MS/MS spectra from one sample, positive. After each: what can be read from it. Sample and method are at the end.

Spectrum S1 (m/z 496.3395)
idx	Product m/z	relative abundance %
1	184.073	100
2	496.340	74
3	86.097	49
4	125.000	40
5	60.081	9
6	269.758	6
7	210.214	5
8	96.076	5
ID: The ion is C24H51NO7P+. Likely class: Glycerophospholipids. RT = 1082 s.
Fragment ions: 496.340: C24H51NO7P+ precursor | 184.073: C5H15NO4P+ | 125.000: C2H6O4P+ | 86.097: C5H12N+ | 60.081: C3H10N+

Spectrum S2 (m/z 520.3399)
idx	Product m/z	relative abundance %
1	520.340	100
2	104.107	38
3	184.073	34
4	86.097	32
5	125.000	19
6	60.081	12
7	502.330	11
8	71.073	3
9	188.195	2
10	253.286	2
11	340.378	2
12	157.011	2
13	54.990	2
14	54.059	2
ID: lysophosphatidylcholine; LPC 18:2; C26H50NO7P; [M+H]+. RT = 1080 s.
Fragment ions: 520.340: C26H51NO7P+ precursor | 502.330: C26H49NO6P+ loss of H2O | 184.073: C5H15NO4P+ | 125.000: C2H6O4P+ | 104.107: C5H14NO+ | 86.097: C5H12N+ | 60.081: C3H10N+

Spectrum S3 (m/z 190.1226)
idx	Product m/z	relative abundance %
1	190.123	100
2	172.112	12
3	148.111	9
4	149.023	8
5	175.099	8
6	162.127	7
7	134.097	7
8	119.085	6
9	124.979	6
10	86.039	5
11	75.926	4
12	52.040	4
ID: The ion is C12H16NO+. RT = 1080 s.
Fragment ions: 190.123: C12H16NO+ precursor | 175.099: C11H13NO+• | 172.112: C12H14N+ loss of H2O | 148.111: C10H14N+ loss of C2H2O | 134.097: C9H12N+ loss of C3H4O | 119.085: C9H11+ loss of C3H5NO

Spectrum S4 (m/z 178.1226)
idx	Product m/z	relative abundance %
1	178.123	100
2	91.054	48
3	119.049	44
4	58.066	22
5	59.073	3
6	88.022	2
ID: The ion is C11H16NO+. Likely class: Benzene and substituted derivatives. RT = 1086 s.
Chance of each structure for C11H16NO [M]+: (3-formylphenyl)methyl-trimethylazanium, C[N+](C)(C)Cc1cccc(C=O)c1: 34% | (2-formylphenyl)methyl-trimethylazanium, C[N+](C)(C)Cc1ccccc1C=O: 27% | trimethyl(phenacyl)azanium, C[N+](C)(C)CC(=O)c1ccccc1: 16% | (4-formylphenyl)methyl-trimethylazanium, C[N+](C)(C)Cc1ccc(C=O)cc1: 4% | not listed: 19%
Fragment ions: 178.123: C11H16NO+ precursor | 119.049: C8H7O+ loss of C3H9N | 91.054: C7H7+ loss of C4H9NO | 58.066: C3H8N+

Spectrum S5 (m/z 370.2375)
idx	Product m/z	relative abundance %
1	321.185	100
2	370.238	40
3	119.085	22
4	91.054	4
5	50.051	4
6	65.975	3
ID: The ion is C23H32NO3+. RT = 1087 s.
Fragment ions: 370.238: C23H32NO3+ precursor | 321.185: C22H25O2+ loss of CH7NO | 119.085: C9H11+ | 91.054: C7H7+

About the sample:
Sample origin: Camellia sinensis
MS platform: Thermo Q-Exactive Focus
Time: 1 years storage
Treatment: Pu-erh tea
Factory: Yunnan Xiaguan Tea Factory Tuocha (Group) Co. Ltd
Material: dark tea leaves
Dataset: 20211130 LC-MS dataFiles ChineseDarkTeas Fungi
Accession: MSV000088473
